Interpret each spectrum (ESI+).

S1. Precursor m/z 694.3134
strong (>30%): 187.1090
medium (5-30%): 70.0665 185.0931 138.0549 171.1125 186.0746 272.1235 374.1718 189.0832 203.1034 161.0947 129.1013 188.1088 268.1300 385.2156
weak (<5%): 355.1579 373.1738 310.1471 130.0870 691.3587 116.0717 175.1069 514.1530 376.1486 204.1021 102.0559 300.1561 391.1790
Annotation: No confident match or formula. RT = 196 s

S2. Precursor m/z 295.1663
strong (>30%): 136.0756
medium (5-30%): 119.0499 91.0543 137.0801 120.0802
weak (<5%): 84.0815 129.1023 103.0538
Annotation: Characteristic ions: 136.0756 tyrosine immonium, 91.0543 benzyl/tropylium. Level 2: H-Tyr-Leu-OH | C15H22N2O4 | [M+H]+ | CC(C)CC(NC(=O)C(N)Cc1ccc(O)cc1)C(=O)O The spectrum does not separate it from H-Tyr-Ile-OH (CCC(C)C(NC(=O)C(N)Cc1ccc(O)cc1)C(=O)O). Class: Carboxylic acids and derivatives. RT = 199 s

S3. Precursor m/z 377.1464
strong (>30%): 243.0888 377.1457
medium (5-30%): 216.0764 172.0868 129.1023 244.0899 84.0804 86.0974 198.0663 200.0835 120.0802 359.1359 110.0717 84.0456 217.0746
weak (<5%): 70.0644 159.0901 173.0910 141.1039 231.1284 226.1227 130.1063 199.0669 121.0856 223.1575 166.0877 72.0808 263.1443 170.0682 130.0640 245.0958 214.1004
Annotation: Peaks explained: 243.0888 C12H11N4O2+, 216.0764 C11H10N3O2+, 198.0663 C11H8N3O+, 172.0868 C10H10N3+. Formula C17H20N4O6, ion [M+H]+. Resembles Riboflavin (Cc1cc2nc3c(=O)[nH]c(=O)nc-3n(CC(O)C(O)C(O)CO)c2cc1C) but not peak for peak; possibly an isomer. Class: Organoheterocyclic compounds / Pteridines and derivatives. RT = 210 s

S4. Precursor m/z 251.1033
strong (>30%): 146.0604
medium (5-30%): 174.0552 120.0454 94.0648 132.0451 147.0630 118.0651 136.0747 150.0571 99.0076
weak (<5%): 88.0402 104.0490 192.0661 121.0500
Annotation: Main product ions: 174.0552 C10H8NO2+, 146.0604 C9H8NO+, 120.0454 C7H6NO+, 94.0648 C6H8N+. [M+H]+ of C12H14N2O4; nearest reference CC(=O)NC(CC(=O)c1ccccc1N)C(=O)O, or a close isomer. RT = 217 s

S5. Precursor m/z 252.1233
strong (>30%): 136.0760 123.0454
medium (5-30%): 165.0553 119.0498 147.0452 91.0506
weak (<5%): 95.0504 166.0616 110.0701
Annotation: Diagnostic: 136.0760 tyrosine immonium. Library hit: Tyr-C4:0; C13H17NO4; [M+H]+; CCCC(=O)NC(Cc1ccc(O)cc1)C(=O)O. RT = 221 s

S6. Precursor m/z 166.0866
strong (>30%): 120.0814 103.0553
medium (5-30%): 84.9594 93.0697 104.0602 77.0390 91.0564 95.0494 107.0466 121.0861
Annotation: Fragments: 120.0814 C8H10N+, 103.0553 C8H7+, 93.0697 C7H9+. Level 2: Phenylalanine | C9H11NO2 | [M+H]+ | NC(Cc1ccccc1)C(=O)O. Class: Organic acids and derivatives / Carboxylic acids and derivatives. RT = 225 s

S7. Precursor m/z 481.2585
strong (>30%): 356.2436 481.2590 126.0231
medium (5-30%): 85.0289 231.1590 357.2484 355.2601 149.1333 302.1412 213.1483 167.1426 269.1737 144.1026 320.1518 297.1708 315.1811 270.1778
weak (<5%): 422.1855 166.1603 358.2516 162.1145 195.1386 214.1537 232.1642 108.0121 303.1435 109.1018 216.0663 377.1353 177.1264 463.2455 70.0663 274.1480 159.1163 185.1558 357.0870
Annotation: Peaks explained: 356.2436 C19H34NO5+, 231.1590 C12H23O4+, 126.0231 C2H8NO3S+, 85.0289 C4H5O2+. Ion C21H41N2O8S+, likely [M+H]+ of C21H40N2O8S; structure open. RT = 247 s.
Possible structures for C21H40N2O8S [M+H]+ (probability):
  C[N+](C)(C)CC(CC(=O)[O-])OC(=O)CCCCCCCCCCC(=O)NCCS(=O)(=O)O (in silico) 0.22
  other 0.78

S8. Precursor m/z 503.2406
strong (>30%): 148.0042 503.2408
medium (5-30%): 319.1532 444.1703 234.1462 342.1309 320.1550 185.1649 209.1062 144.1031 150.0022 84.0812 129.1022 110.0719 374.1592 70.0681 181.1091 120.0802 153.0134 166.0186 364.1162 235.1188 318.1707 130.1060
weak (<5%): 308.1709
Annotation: Fragments: 234.1462 C12H21NNaO2+, 185.1649 C10H21N2O+, 144.1031 C7H14NO2+, 84.0812 C5H10N+. Ion C21H40N2NaO8S+, likely [M+Na]+ of C21H40N2O8S; structure open. Likely class: Fatty Acyls. RT = 247 s.
Possible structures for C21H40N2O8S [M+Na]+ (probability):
  C[N+](C)(C)CC(CC(=O)[O-])OC(=O)CCCCCCCCCCC(=O)NCCS(=O)(=O)O (in silico) 0.22
  other 0.78

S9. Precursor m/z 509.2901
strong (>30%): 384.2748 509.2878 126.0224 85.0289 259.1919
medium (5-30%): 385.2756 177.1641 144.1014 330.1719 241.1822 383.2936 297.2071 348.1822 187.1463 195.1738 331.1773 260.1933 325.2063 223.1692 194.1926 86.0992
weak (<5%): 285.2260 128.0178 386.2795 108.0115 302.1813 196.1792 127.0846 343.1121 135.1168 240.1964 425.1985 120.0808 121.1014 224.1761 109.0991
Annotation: Fragment formulas: 384.2748 C21H38NO5+, 259.1919 C14H27O4+, 177.1641 C13H21+, 144.1014 C7H14NO2+, 126.0224 C2H8NO3S+, 85.0289 C4H5O2+. Ion C23H45N2O8S+, likely [M+H]+ of C23H44N2O8S; structure open. Likely class: Fatty Acyls. RT = 276 s.
Possible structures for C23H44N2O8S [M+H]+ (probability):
  C[N+](C)(C)CC(CC(=O)[O-])OC(=O)CCCCCCCCCCCCC(=O)NCCS(=O)(=O)O (in silico) 0.22
  other 0.78

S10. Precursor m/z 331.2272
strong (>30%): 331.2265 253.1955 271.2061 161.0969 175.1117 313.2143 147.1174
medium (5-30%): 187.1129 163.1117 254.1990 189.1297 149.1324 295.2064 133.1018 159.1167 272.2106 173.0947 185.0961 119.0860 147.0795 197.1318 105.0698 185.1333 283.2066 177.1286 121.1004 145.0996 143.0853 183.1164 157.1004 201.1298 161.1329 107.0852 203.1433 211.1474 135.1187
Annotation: Peaks explained: 271.2061 C19H27O+, 253.1955 C19H25+, 187.1129 C13H15O+, 175.1117 C12H15O+, 161.0969 C11H13O+, 147.1174 C11H15+. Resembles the [M+H-H2O]+ spectrum of 7-hydroxy-1,4a-dimethyl-9-oxo-7-propan-2-yl-2,3,4,4b,5,6,10,10a-octahydrophenanthrene-1-carboxylic acid (CC(C)C1(O)C=C2C(=O)CC3C(C)(C(=O)O)CCCC3(C)C2CC1, m/z 317.2111); the precursor differs by +CH2. Ion formula C21H31O3+. The formula is firmer than the structure. RT = 284 s

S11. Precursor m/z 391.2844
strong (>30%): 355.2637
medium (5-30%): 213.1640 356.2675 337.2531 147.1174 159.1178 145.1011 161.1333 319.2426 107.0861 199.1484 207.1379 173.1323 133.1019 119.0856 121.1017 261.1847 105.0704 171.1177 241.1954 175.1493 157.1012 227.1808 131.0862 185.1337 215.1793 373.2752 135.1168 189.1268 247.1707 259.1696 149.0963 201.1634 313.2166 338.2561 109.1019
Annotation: Fragments: 355.2637 C24H35O2+, 337.2531 C24H33O+, 213.1640 C16H21+, 147.1174 C11H15+. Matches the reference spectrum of cholic acid. Formula C24H40O5, ion [M+H-H2O]+, structure CC(CCC(=O)O)C1CCC2C3C(O)CC4CC(O)CCC4(C)C3CC(O)C12C. Belongs to Lipids and lipid-like molecules / Steroids and steroid derivatives. RT = 301 s

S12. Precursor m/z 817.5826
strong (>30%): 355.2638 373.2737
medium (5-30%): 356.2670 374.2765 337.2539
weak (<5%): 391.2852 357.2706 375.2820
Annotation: Assigned ions: 373.2737 C24H37O3+, 355.2638 C24H35O2+. The ion is C48H81O10+. Likely class: Steroids and steroid derivatives. RT = 301 s.
Possible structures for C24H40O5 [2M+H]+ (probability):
  cholic acid, CC(CCC(=O)O)C1CCC2C3C(O)CC4CC(O)CCC4(C)C3CC(O)C12C 0.30
  other 0.70

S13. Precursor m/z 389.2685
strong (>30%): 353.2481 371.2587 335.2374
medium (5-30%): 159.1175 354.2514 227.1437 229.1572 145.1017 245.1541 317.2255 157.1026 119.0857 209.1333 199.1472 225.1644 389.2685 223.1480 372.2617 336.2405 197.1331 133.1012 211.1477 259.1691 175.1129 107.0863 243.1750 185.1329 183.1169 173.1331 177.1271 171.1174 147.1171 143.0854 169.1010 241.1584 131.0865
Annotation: Main product ions: 371.2587 C24H35O3+, 353.2481 C24H33O2+. The ion is C24H37O4+. Likely class: Steroids and steroid derivatives. RT = 304 s

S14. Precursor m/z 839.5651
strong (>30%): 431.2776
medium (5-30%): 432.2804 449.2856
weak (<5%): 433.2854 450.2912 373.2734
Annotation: Fragments: 449.2856 C33H37O+, 431.2776 C24H40NaO5+. The ion is C48H80NaO10+. Likely class: Steroids and steroid derivatives. RT = 315 s

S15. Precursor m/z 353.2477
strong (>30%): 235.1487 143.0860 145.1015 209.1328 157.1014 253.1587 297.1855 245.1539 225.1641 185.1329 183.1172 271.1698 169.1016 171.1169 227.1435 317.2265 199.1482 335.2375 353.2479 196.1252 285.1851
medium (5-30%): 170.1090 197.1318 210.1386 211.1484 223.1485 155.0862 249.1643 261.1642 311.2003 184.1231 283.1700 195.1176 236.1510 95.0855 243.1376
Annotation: Assigned ions: 253.1587 C18H21O+, 235.1487 C18H19+, 209.1328 C16H17+, 157.1014 C12H13+, 145.1015 C11H13+, 143.0860 C11H11+. The ion is C24H33O2+. Possibly formed in the source. RT = 319 s

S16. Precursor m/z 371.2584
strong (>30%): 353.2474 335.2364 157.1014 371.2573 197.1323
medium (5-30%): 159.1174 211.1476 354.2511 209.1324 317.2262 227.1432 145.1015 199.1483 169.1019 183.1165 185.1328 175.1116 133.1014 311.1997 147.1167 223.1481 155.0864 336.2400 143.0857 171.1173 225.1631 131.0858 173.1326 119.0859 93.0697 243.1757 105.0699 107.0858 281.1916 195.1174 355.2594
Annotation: Peaks explained: 353.2474 C24H33O2+, 335.2364 C24H31O+, 209.1324 C16H17+, 197.1323 C15H17+, 159.1174 C12H15+, 157.1014 C12H13+. The ion is C24H35O3+. Likely class: Steroids and steroid derivatives. Possibly formed in the source. RT = 319 s

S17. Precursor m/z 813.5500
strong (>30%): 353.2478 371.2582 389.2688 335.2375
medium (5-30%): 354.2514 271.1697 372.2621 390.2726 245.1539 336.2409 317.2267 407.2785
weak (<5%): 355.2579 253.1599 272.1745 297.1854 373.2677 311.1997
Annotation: Fragment formulas: 389.2688 C24H37O4+, 371.2582 C24H35O3+, 353.2478 C24H33O2+, 335.2375 C24H31O+, 271.1697 C18H23O2+, 245.1539 C16H21O2+. The ion is C48H77O10+. Likely class: Steroids and steroid derivatives. RT = 319 s

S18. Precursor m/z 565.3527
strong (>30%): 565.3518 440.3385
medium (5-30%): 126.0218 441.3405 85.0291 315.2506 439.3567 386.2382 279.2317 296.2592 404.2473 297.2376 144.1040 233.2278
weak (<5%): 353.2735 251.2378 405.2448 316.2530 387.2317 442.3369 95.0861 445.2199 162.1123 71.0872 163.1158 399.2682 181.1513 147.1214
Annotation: Fragments: 440.3385 C25H46NO5+, 126.0218 C2H8NO3S+. Ion C27H53N2O8S+, likely [M+H]+ of C27H52N2O8S; structure open. Likely class: Fatty Acyls. RT = 327 s.
Possible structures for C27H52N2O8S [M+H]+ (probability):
  C[N+](C)(C)CC(CC(=O)[O-])OC(=O)CCCCCCCCCCCCCCCCC(=O)NCCS(=O)(=O)O (in silico) 0.22
  other 0.78

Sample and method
Organism: Acinonyx jubatus
Instrument: maXis
Health: healthy
Method: C18 positive ESI maXis
Time: DAY 13
Material: feces
Treatment: diet change to new meat diet
Study: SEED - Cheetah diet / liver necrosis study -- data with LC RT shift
